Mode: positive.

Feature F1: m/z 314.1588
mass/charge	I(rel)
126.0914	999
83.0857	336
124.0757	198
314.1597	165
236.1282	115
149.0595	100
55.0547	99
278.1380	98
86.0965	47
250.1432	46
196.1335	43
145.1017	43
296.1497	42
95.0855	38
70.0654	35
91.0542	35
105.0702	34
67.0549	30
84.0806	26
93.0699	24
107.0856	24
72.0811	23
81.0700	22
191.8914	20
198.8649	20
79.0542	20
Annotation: The ion is C15H24NO6+. Likely class: Carboxylic acids and derivatives. Estimated probability 0.97. Retention 199 s.
Assigned peaks: 314.1597: precursor | 296.1497: C15H22NO5+ loss of H2O | 278.1380: C15H20NO4+ loss of 2 H2O | 250.1432: C14H20NO3+ loss of CH2O2 + H2O | 236.1282: C13H18NO3+ loss of C2H6O3 | 196.1335: C11H18NO2+ loss of C4H6O4 | 149.0595: C9H9O2+ loss of C6H15NO4 | 145.1017: C11H13+ loss of C4H11NO6 | 126.0914: C7H12NO+ loss of C8H12O5 | 124.0757: C7H10NO+ loss of C8H14O5 | 86.0965: C5H12N+ | 83.0857: C6H11+ | 55.0547: C4H7+

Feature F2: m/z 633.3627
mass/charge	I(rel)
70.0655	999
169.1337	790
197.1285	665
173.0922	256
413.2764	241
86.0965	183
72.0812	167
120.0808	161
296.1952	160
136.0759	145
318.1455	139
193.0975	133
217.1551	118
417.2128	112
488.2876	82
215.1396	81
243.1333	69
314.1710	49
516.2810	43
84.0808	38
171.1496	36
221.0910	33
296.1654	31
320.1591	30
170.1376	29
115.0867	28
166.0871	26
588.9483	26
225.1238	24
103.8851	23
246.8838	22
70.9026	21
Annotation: Ion C31H49N6O8+, likely [M+H]+ of C31H48N6O8; structure open. Likely class: Polypeptides. Estimated probability 0.94. Retention 185 s.
Ranked candidates for C31H48N6O8 [M+H]+: CC(C)C(NC(=O)C(NC(=O)C(NC(=O)C1CCCN1C(=O)C(Cc1ccc(O)cc1)NC(=O)CN)C(C)C)C(C)C)C(=O)O (in silico) 22% | something else 78%
Assigned peaks: 516.2810: C26H38N5O6+ loss of C5H11NO2 | 488.2876: C25H38N5O5+ loss of C6H11NO3 | 417.2128: C21H29N4O5+ | 413.2764: C20H37N4O5+ | 318.1455: C16H20N3O4+ | 314.1710: C14H24N3O5+ | 243.1333: C11H19N2O4+ | 217.1551: C10H21N2O3+ | 215.1396: C10H19N2O3+ | 197.1285: C10H17N2O2+ | 193.0975: C10H13N2O2+ | 173.0922: C7H13N2O3+ | 169.1337: C9H17N2O+ | 136.0759: C8H10NO+ | 120.0808: C8H10N+ | 86.0965: C5H12N+ | 72.0812: C4H10N+ | 70.0655: C4H8N+

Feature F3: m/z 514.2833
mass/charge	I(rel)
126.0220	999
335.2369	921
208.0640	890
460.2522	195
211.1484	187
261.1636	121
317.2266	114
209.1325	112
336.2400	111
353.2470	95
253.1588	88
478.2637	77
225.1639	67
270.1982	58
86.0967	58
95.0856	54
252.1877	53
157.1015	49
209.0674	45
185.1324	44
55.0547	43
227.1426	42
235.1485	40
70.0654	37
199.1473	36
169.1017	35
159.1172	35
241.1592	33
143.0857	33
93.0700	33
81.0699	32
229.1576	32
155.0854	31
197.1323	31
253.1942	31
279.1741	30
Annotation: The ion is C26H44NO7S+. Likely class: Steroids and steroid derivatives. Estimated probability 1.00. Retention 186 s.
Assigned peaks: 478.2637: C26H40NO5S+ loss of 2 H2O | 460.2522: C26H38NO4S+ loss of 3 H2O | 353.2470: C24H33O2+ loss of C2H11NO5S | 335.2369: C24H31O+ loss of C2H13NO6S | 317.2266: C24H29+ loss of C2H15NO7S | 261.1636: C20H21+ | 253.1588: C18H21O+ | 227.1426: C16H19O+ | 225.1639: C17H21+ | 211.1484: C16H19+ | 209.1325: C16H17+ | 208.0640: C7H14NO4S+ | 185.1324: C14H17+ | 157.1015: C12H13+ | 126.0220: C2H8NO3S+ | 95.0856: C7H11+ | 86.0967: C5H12N+ | 55.0547: C4H7+

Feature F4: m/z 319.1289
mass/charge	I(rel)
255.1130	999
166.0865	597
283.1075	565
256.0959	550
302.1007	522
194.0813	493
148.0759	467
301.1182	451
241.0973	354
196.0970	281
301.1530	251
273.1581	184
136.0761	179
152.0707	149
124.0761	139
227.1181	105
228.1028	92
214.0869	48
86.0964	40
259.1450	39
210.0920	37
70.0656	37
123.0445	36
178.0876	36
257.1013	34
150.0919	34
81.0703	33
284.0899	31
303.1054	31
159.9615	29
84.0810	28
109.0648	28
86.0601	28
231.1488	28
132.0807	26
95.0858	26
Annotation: Ion C16H19N2O5+, likely [M+H]+ of C16H18N2O5; structure open. Estimated probability 0.89. Retention 194 s.
Ranked candidates for C16H18N2O5 [M+H]+: C=CC1=C(C)C(=O)NC1(O)C=C1NC(=O)C(CCC(=O)O)=C1C 10% | C=CC1=C(C)C(O)(C=C2NC(=O)C(CCC(=O)O)=C2C)NC1=O 4% | something else 86%
Assigned peaks: 301.1182: C16H17N2O4+ loss of H2O | 283.1075: C16H15N2O3+ loss of 2 H2O | 255.1130: C15H15N2O2+ loss of CH2O2 + H2O | 241.0973: C14H13N2O2+ loss of C2H6O3 | 228.1028: C14H14NO2+ loss of C2H5NO3 | 227.1181: C14H15N2O+ loss of C2H4O4 | 214.0869: C13H12NO2+ loss of C3H7NO3 | 196.0970: C10H14NO3+ loss of C6H5NO2 | 194.0813: C10H12NO3+ loss of C6H7NO2 | 166.0865: C9H12NO2+ loss of C7H7NO3 | 152.0707: C8H10NO2+ loss of C8H9NO3 | 148.0759: C9H10NO+ loss of C7H9NO4 | 136.0761: C8H10NO+ loss of C8H9NO4 | 124.0761: C7H10NO+ loss of C9H9NO4

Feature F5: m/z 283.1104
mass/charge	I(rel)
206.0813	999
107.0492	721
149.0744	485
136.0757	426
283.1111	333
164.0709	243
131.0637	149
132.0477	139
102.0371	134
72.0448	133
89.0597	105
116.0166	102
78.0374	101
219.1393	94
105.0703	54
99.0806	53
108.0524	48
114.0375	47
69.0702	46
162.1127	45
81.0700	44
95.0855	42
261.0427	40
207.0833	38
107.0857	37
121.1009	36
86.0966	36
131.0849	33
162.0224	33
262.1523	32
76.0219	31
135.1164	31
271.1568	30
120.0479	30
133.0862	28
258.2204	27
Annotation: Ion C13H19N2O3S+, likely [M+H]+ of C13H18N2O3S; structure open. Estimated probability 0.96. Retention 194 s.
Ranked candidates for C13H18N2O3S [M+H]+: O=C(CCN=C(O)Cc1ccc(O)cc1)NCCS (in silico) 12% | something else 88%
Assigned peaks: 283.1111: precursor | 206.0813: C11H12NO3+ loss of C2H7NS | 164.0709: C9H10NO2+ loss of C4H9NOS | 162.1127: C7H16NO3+ loss of C6H3NS | 149.0744: C5H13N2OS+ loss of C8H6O2 | 136.0757: C8H10NO+ loss of C5H9NO2S | 132.0477: C5H10NOS+ loss of C8H9NO2 | 131.0637: C5H11N2S+ loss of C8H8O3 | 116.0166: C4H6NOS+ loss of C9H13NO2 | 114.0375: C5H8NS+ loss of C8H11NO3 | 107.0492: C7H7O+ loss of C6H12N2O2S | 105.0703: C8H9+ loss of C5H10N2O3S | 102.0371: C4H8NS+ loss of C9H11NO3 | 99.0806: C6H11O+ loss of C7H8N2O2S | 95.0855: C7H11+ loss of C6H8N2O3S | 81.0700: C6H9+ | 78.0374: C2H8NS+ | 72.0448: C3H6NO+ | 69.0702: C5H9+

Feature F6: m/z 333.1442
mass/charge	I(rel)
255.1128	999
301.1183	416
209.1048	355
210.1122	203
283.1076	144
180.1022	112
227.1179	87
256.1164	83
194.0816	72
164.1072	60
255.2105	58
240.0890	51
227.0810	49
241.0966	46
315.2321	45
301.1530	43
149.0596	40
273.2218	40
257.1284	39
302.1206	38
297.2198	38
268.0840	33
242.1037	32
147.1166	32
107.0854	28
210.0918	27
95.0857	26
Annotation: Ion C17H21N2O5+, likely [M+H]+ of C17H20N2O5; structure open. Estimated probability 0.95. Retention 208 s.
Assigned peaks: 301.1183: C16H17N2O4+ loss of CH4O | 283.1076: C16H15N2O3+ loss of CH6O2 | 255.1128: C15H15N2O2+ loss of C2H6O3 | 241.0966: C14H13N2O2+ loss of C3H8O3 | 227.1179: C14H15N2O+ loss of C3H6O4 | 227.0810: C13H11N2O2+ loss of C4H10O3 | 210.1122: C11H16NO3+ loss of C6H5NO2 | 209.1048: C11H15NO3+• | 194.0816: C10H12NO3+ loss of C7H9NO2 | 180.1022: C10H14NO2+ loss of C7H7NO3 | 164.1072: C10H14NO+ loss of C7H7NO4 | 149.0596: C9H9O2+ loss of C8H12N2O3

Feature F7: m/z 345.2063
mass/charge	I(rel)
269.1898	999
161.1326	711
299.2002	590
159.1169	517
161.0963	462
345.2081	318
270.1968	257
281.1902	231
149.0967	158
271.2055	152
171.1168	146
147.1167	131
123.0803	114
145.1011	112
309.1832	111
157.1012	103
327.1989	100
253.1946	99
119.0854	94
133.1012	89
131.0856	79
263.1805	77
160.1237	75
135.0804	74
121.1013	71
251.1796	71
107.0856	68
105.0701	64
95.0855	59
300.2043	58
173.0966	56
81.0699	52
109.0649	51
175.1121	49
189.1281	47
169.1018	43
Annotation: The ion is C21H29O4+. Likely class: Steroids and steroid derivatives. Estimated probability 0.99. Retention 206 s.
Assigned peaks: 345.2081: precursor | 299.2002: C20H27O2+ loss of CH2O2 | 281.1902: C20H25O+ loss of CH2O2 + H2O | 271.2055: C19H27O+ loss of C2H2O3 | 270.1968: C19H26O+• | 269.1898: C19H25O+ loss of C2H4O3 | 263.1805: C20H23+ loss of CH6O4 | 253.1946: C19H25+ loss of C2H4O4 | 251.1796: C19H23+ loss of C2H6O4 | 189.1281: C13H17O+ loss of C8H12O3 | 175.1121: C12H15O+ loss of C9H14O3 | 173.0966: C12H13O+ loss of C9H16O3 | 171.1168: C13H15+ loss of C8H14O4 | 169.1018: C13H13+ loss of C8H16O4 | 161.1326: C12H17+ loss of C9H12O4 | 161.0963: C11H13O+ loss of C10H16O3 | 159.1169: C12H15+ loss of C9H14O4 | 157.1012: C12H13+ loss of C9H16O4 | 149.0967: C10H13O+ loss of C11H16O3 | 147.1167: C11H15+ loss of C10H14O4 | 145.1011: C11H13+ | 135.0804: C9H11O+ | 133.1012: C10H13+ | 131.0856: C10H11+ | 123.0803: C8H11O+ | 121.1013: C9H13+ | 119.0854: C9H11+ | 109.0649: C7H9O+ | 107.0856: C8H11+ | 105.0701: C8H9+ | 95.0855: C7H11+ | 81.0699: C6H9+

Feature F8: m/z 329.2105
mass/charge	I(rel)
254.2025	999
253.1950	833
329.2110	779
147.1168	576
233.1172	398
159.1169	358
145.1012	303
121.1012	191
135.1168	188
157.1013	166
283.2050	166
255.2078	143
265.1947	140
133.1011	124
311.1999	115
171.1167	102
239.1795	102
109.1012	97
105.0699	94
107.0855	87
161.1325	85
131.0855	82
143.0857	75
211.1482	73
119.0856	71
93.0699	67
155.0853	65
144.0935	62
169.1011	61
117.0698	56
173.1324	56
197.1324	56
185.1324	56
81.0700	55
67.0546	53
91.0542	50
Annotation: The ion is C21H29O3+. Likely class: Steroids and steroid derivatives. Estimated probability 1.00. Retention 211 s.
Assigned peaks: 329.2110: precursor | 311.1999: C21H27O2+ loss of H2O | 283.2050: C20H27O+ loss of CH2O2 | 265.1947: C20H25+ loss of CH2O2 + H2O | 254.2025: C19H26+• | 253.1950: C19H25+ loss of C2H4O3 | 239.1795: C18H23+ loss of C3H6O3 | 233.1172: C14H17O3+ loss of C7H12 | 211.1482: C16H19+ loss of C5H10O3 | 197.1324: C15H17+ loss of C6H12O3 | 185.1324: C14H17+ loss of C7H12O3 | 173.1324: C13H17+ loss of C8H12O3 | 171.1167: C13H15+ loss of C8H14O3 | 169.1011: C13H13+ loss of C8H16O3 | 161.1325: C12H17+ loss of C9H12O3 | 159.1169: C12H15+ loss of C9H14O3 | 157.1013: C12H13+ loss of C9H16O3 | 155.0853: C12H11+ loss of C9H18O3 | 147.1168: C11H15+ loss of C10H14O3 | 145.1012: C11H13+ loss of C10H16O3 | 143.0857: C11H11+ loss of C10H18O3 | 135.1168: C10H15+ loss of C11H14O3 | 133.1011: C10H13+ loss of C11H16O3 | 131.0855: C10H11+ loss of C11H18O3 | 121.1012: C9H13+ | 119.0856: C9H11+ | 117.0698: C9H9+ | 109.1012: C8H13+ | 107.0855: C8H11+ | 105.0699: C8H9+ | 93.0699: C7H9+ | 91.0542: C7H7+ | 81.0700: C6H9+ | 67.0546: C5H7+

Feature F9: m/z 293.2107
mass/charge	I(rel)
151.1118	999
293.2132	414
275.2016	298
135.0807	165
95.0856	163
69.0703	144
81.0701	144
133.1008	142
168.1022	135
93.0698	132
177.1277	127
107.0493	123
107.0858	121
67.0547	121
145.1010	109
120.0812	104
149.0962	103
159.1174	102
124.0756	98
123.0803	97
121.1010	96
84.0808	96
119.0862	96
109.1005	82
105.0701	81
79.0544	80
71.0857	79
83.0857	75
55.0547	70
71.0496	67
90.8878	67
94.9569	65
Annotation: Level 4: C18H29O3+. Retention 207 s.
Assigned peaks: 293.2132: precursor | 275.2016: C18H27O2+ loss of H2O | 177.1277: C12H17O+ loss of C6H12O2 | 159.1174: C12H15+ loss of C6H14O3 | 151.1118: C10H15O+ loss of C8H14O2 | 149.0962: C10H13O+ loss of C8H16O2 | 145.1010: C11H13+ loss of C7H16O3 | 135.0807: C9H11O+ loss of C9H18O2 | 133.1008: C10H13+ loss of C8H16O3 | 123.0803: C8H11O+ loss of C10H18O2 | 121.1010: C9H13+ loss of C9H16O3 | 119.0862: C9H11+ loss of C9H18O3 | 109.1005: C8H13+ loss of C10H16O3 | 107.0858: C8H11+ loss of C10H18O3 | 107.0493: C7H7O+ loss of C11H22O2 | 105.0701: C8H9+ loss of C10H20O3 | 95.0856: C7H11+ loss of C11H18O3 | 93.0698: C7H9+ | 83.0857: C6H11+ | 81.0701: C6H9+ | 79.0544: C6H7+ | 71.0857: C5H11+ | 71.0496: C4H7O+ | 69.0703: C5H9+ | 67.0547: C5H7+ | 55.0547: C4H7+

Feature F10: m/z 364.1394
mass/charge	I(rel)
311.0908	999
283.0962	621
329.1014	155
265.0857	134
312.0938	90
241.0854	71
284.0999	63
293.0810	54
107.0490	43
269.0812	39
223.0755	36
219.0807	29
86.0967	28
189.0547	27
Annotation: Ion C18H22NO7+, likely [M+NH4]+ of C18H18O7; structure open. Estimated probability 0.99. Retention 190 s.
Assigned peaks: 329.1014: C18H17O6+ loss of H2O + NH3 | 311.0908: C18H15O5+ loss of 2 H2O + NH3 | 293.0810: C18H13O4+ loss of H9NO3 | 283.0962: C17H15O4+ loss of CH7NO3 | 265.0857: C17H13O3+ loss of CH9NO4 | 241.0854: C15H13O3+ loss of C3H9NO4 | 107.0490: C7H7O+

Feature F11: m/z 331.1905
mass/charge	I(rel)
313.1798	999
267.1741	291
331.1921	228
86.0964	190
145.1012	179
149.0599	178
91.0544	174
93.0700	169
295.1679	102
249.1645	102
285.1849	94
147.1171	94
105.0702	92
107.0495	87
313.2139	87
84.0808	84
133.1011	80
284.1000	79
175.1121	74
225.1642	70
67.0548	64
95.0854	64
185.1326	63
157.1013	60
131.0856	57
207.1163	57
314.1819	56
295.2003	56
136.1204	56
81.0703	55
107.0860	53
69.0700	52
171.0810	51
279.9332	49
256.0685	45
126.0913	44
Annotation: Level 4: C20H27O4+. Retention 188 s.
Assigned peaks: 331.1921: precursor | 313.1798: C20H25O3+ loss of H2O | 285.1849: C19H25O2+ loss of CH2O2 | 267.1741: C19H23O+ loss of CH2O2 + H2O | 249.1645: C19H21+ loss of CH6O4 | 225.1642: C17H21+ loss of C3H6O4 | 185.1326: C14H17+ loss of C6H10O4 | 175.1121: C12H15O+ loss of C8H12O3 | 171.0810: C12H11O+ loss of C8H16O3 | 157.1013: C12H13+ loss of C8H14O4 | 149.0599: C9H9O2+ loss of C11H18O2 | 147.1171: C11H15+ loss of C9H12O4 | 145.1012: C11H13+ loss of C9H14O4 | 133.1011: C10H13+ loss of C10H14O4 | 131.0856: C10H11+ | 107.0860: C8H11+ | 107.0495: C7H7O+ | 105.0702: C8H9+ | 95.0854: C7H11+ | 93.0700: C7H9+ | 91.0544: C7H7+ | 81.0703: C6H9+ | 69.0700: C5H9+ | 67.0548: C5H7+

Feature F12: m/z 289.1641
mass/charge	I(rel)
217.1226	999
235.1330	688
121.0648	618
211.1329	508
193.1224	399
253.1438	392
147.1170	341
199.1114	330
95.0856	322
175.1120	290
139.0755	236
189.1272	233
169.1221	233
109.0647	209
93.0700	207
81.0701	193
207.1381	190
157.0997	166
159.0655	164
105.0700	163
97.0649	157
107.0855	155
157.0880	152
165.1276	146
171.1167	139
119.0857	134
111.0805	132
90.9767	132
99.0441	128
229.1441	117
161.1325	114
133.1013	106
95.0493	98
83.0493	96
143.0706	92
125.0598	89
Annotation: Ion C14H25O6+, likely [M+H]+ of C14H24O6; structure open. Estimated probability 0.99. Retention 193 s.
Ranked candidates for C14H24O6 [M+H]+: 3,10-dihydroxy-4,9-dimethyldodec-6-enedioic acid, CC(CC=CCC(C)C(O)CC(=O)O)C(O)CC(=O)O 30% | something else 70%
Assigned peaks: 253.1438: C14H21O4+ loss of 2 H2O | 235.1330: C14H19O3+ loss of 3 H2O | 229.1441: C12H21O4+ loss of C2H4O2 | 217.1226: C14H17O2+ loss of H8O4 | 211.1329: C12H19O3+ loss of C2H6O3 | 207.1381: C13H19O2+ loss of CH6O4 | 199.1114: C14H15O+ loss of H10O5 | 193.1224: C12H17O2+ loss of C2H8O4 | 189.1272: C13H17O+ loss of CH8O5 | 175.1120: C12H15O+ loss of C2H10O5 | 171.1167: C13H15+ loss of CH10O6 | 169.1221: C10H17O2+ loss of C4H8O4 | 165.1276: C11H17O+ loss of C3H8O5 | 161.1325: C12H17+ loss of C2H8O6 | 159.0655: C7H11O4+ loss of C7H14O2 | 147.1170: C11H15+ loss of C3H10O6 | 143.0706: C7H11O3+ loss of C7H14O3 | 139.0755: C8H11O2+ loss of C6H14O4 | 133.1013: C10H13+ loss of C4H12O6 | 125.0598: C7H9O2+ loss of C7H16O4 | 121.0648: C8H9O+ loss of C6H16O5 | 119.0857: C9H11+ loss of C5H14O6 | 111.0805: C7H11O+ loss of C7H14O5 | 109.0647: C7H9O+ loss of C7H16O5 | 107.0855: C8H11+ loss of C6H14O6 | 105.0700: C8H9+ loss of C6H16O6 | 99.0441: C5H7O2+ loss of C9H18O4 | 97.0649: C6H9O+ loss of C8H16O5 | 95.0856: C7H11+ loss of C7H14O6 | 95.0493: C6H7O+ loss of C8H18O5 | 93.0700: C7H9+ loss of C7H16O6 | 83.0493: C5H7O+ | 81.0701: C6H9+

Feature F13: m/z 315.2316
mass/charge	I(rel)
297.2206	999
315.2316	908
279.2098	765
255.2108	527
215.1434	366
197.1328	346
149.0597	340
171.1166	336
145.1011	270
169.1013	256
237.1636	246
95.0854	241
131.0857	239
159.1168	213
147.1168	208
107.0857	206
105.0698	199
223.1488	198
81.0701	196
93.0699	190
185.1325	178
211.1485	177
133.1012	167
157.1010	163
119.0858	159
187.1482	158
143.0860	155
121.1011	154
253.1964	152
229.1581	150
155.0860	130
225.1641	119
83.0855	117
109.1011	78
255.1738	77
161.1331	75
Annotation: The ion is C21H31O2+. Estimated probability 1.00. Retention 209 s.
Assigned peaks: 315.2316: precursor | 297.2206: C21H29O+ loss of H2O | 279.2098: C21H27+ loss of 2 H2O | 255.2108: C19H27+ loss of C2H4O2 | 255.1738: C18H23O+ loss of C3H8O | 253.1964: C19H25+ loss of C2H6O2 | 237.1636: C18H21+ loss of C3H10O2 | 229.1581: C16H21O+ loss of C5H10O | 225.1641: C17H21+ loss of C4H10O2 | 215.1434: C15H19O+ loss of C6H12O | 211.1485: C16H19+ loss of C5H12O2 | 197.1328: C15H17+ loss of C6H14O2 | 187.1482: C14H19+ loss of C7H12O2 | 185.1325: C14H17+ loss of C7H14O2 | 171.1166: C13H15+ loss of C8H16O2 | 169.1013: C13H13+ loss of C8H18O2 | 161.1331: C12H17+ loss of C9H14O2 | 159.1168: C12H15+ loss of C9H16O2 | 157.1010: C12H13+ loss of C9H18O2 | 155.0860: C12H11+ loss of C9H20O2 | 149.0597: C9H9O2+ loss of C12H22 | 147.1168: C11H15+ loss of C10H16O2 | 145.1011: C11H13+ loss of C10H18O2 | 143.0860: C11H11+ loss of C10H20O2 | 133.1012: C10H13+ loss of C11H18O2 | 131.0857: C10H11+ loss of C11H20O2 | 121.1011: C9H13+ loss of C12H18O2 | 119.0858: C9H11+ loss of C12H20O2 | 109.1011: C8H13+ | 107.0857: C8H11+ | 105.0698: C8H9+ | 95.0854: C7H11+ | 93.0699: C7H9+ | 83.0855: C6H11+ | 81.0701: C6H9+

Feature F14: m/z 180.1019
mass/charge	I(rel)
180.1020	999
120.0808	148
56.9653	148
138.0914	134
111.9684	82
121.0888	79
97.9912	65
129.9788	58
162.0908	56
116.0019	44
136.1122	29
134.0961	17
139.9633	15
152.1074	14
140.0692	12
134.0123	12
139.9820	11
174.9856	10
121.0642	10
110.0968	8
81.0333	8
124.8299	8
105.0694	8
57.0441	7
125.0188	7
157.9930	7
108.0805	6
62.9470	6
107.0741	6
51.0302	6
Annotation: The ion is C10H14NO2+. Estimated probability 0.93. Retention 195 s.
Assigned peaks: 180.1020: precursor | 162.0908: C10H12NO+ loss of H2O | 152.1074: C9H14NO+ loss of CO | 138.0914: C8H12NO+ loss of C2H2O | 136.1122: C9H14N+ loss of CO2 | 134.0961: C9H12N+ loss of CH2O2 | 121.0888: C8H11N+• | 121.0642: C8H9O+ loss of C2H5NO | 120.0808: C8H10N+ loss of C2H4O2 | 110.0968: C7H12N+ loss of C3H2O2 | 108.0805: C7H10N+ loss of C3H4O2 | 105.0694: C8H9+ loss of C2H5NO2 | 81.0333: C5H5O+ loss of C5H9NO

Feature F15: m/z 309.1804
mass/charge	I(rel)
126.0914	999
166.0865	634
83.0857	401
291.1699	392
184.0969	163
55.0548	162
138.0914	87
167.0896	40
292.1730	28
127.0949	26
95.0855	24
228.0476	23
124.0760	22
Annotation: Ion formula probably C16H25N2O4+. Another ion of the same compound would help confirm this. Estimated probability 0.57. Retention 195 s.
Assigned peaks: 291.1699: C16H23N2O3+ loss of H2O | 184.0969: C9H14NO3+ loss of C7H11NO | 166.0865: C9H12NO2+ loss of C7H13NO2 | 138.0914: C8H12NO+ loss of C8H13NO3 | 126.0914: C7H12NO+ loss of C9H13NO3 | 83.0857: C6H11+ | 55.0548: C4H7+

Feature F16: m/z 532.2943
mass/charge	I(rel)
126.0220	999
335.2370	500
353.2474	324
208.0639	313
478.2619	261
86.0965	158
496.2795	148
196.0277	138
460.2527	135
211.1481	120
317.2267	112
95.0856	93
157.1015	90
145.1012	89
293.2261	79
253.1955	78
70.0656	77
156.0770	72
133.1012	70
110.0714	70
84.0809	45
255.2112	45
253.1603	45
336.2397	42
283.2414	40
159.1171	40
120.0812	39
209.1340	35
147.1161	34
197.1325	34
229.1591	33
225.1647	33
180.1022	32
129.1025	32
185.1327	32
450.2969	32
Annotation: Ion C26H46NO8S+, likely [M+H]+ of C26H45NO8S; structure open. Likely class: Steroids and steroid derivatives. Estimated probability 0.95. Retention 202 s.
Ranked candidates for C26H45NO8S [M+H]+: CC(CCC(=O)NCCS(=O)(=O)O)C1C(O)CC2C3C(O)C(O)C4CC(O)CCC4(C)C3CCC21C (in silico) 9% | CC(CCC(=O)NCCS(=O)(=O)O)C1CCC2C3C(O)CC4C(O)C(O)CCC4(C)C3CC(O)C12C 7% | CC(CCC(=O)NCCS(=O)(=O)O)C1CCC2(O)C3C(O)CC4CC(O)CC(O)C4(C)C3CCC12C 7% | something else 77%
Assigned peaks: 478.2619: C26H40NO5S+ loss of 3 H2O | 460.2527: C26H38NO4S+ loss of H8O4 | 353.2474: C24H33O2+ loss of C2H13NO6S | 335.2370: C24H31O+ loss of C2H15NO7S | 317.2267: C24H29+ | 283.2414: C21H31+ | 255.2112: C19H27+ | 253.1955: C19H25+ | 211.1481: C16H19+ | 208.0639: C7H14NO4S+ | 196.0277: C5H10NO5S+ | 157.1015: C12H13+ | 145.1012: C11H13+ | 133.1012: C10H13+ | 126.0220: C2H8NO3S+ | 95.0856: C7H11+ | 86.0965: C5H12N+ | 84.0809: C5H10N+ | 70.0656: C4H8N+

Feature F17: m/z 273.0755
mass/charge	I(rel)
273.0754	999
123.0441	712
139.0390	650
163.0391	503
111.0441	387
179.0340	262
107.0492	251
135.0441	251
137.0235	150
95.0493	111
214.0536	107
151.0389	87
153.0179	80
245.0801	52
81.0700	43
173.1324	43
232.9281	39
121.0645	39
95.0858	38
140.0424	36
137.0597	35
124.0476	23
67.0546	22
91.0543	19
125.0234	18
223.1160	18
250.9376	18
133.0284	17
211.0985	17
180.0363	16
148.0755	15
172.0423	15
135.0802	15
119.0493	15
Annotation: Ion C15H13O5+, likely [M+H]+ of C15H12O5; structure open. Estimated probability 0.98. Retention 192 s.
Ranked candidates for C15H12O5 [M+H]+: BIDD:ER0071, O=C1c2c(O)cc(O)cc2OCC1c1ccc(O)cc1 10% | 6-Hydroxydihydrodaidzein, O=C1c2cc(O)c(O)cc2OCC1c1ccc(O)cc1 6% | 3',4',7-trihydroxyisoflavanone, O=C1c2ccc(O)cc2OCC1c1ccc(O)c(O)c1 6% | 5,7-dihydroxy-3-(4-hydroxyphenyl)-3,4-dihydrochromen-2-one, O=C1Oc2cc(O)cc(O)c2CC1c1ccc(O)cc1 5% | 6,7-dihydroxy-3-(4-hydroxyphenyl)-3,4-dihydrochromen-2-one, O=C1Oc2cc(O)c(O)cc2CC1c1ccc(O)cc1 3% | something else 70%
Assigned peaks: 273.0754: precursor | 245.0801: C14H13O4+ loss of CO | 179.0340: C9H7O4+ loss of C6H6O | 163.0391: C9H7O3+ loss of C6H6O2 | 153.0179: C7H5O4+ loss of C8H8O | 151.0389: C8H7O3+ loss of C7H6O2 | 139.0390: C7H7O3+ loss of C8H6O2 | 137.0597: C8H9O2+ loss of C7H4O3 | 137.0235: C7H5O3+ loss of C8H8O2 | 135.0441: C8H7O2+ loss of C7H6O3 | 123.0441: C7H7O2+ loss of C8H6O3 | 121.0645: C8H9O+ loss of C7H4O4 | 111.0441: C6H7O2+ loss of C9H6O3 | 107.0492: C7H7O+ loss of C8H6O4 | 95.0493: C6H7O+ loss of C9H6O4

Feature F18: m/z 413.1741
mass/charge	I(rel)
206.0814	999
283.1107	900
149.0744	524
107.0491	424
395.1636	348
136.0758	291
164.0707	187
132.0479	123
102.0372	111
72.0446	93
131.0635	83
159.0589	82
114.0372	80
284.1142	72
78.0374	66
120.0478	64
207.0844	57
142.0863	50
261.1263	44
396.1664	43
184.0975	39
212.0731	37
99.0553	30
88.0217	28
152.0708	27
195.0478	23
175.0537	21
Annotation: Ion C19H29N2O6S+, likely [M+H]+ of C19H28N2O6S; structure open. Likely class: Carboxylic acids and derivatives. Estimated probability 0.99. Retention 193 s.
Ranked candidates for C19H28N2O6S [M+H]+: CC(C)(CO)C(O)C(=O)NCCC(=O)NCCSC(=O)Cc1ccc(O)cc1 (in silico) 18% | something else 82%
Assigned peaks: 395.1636: C19H27N2O5S+ loss of H2O | 283.1107: C13H19N2O3S+ loss of C6H10O3 | 261.1263: C11H21N2O3S+ loss of C8H8O3 | 206.0814: C11H12NO3+ | 164.0707: C9H10NO2+ | 159.0589: C6H11N2OS+ | 149.0744: C5H13N2OS+ | 142.0863: C7H12NO2+ | 136.0758: C8H10NO+ | 132.0479: C5H10NOS+ | 131.0635: C5H11N2S+ | 120.0478: C4H10NOS+ | 114.0372: C5H8NS+ | 107.0491: C7H7O+ | 102.0372: C4H8NS+ | 78.0374: C2H8NS+ | 72.0446: C3H6NO+
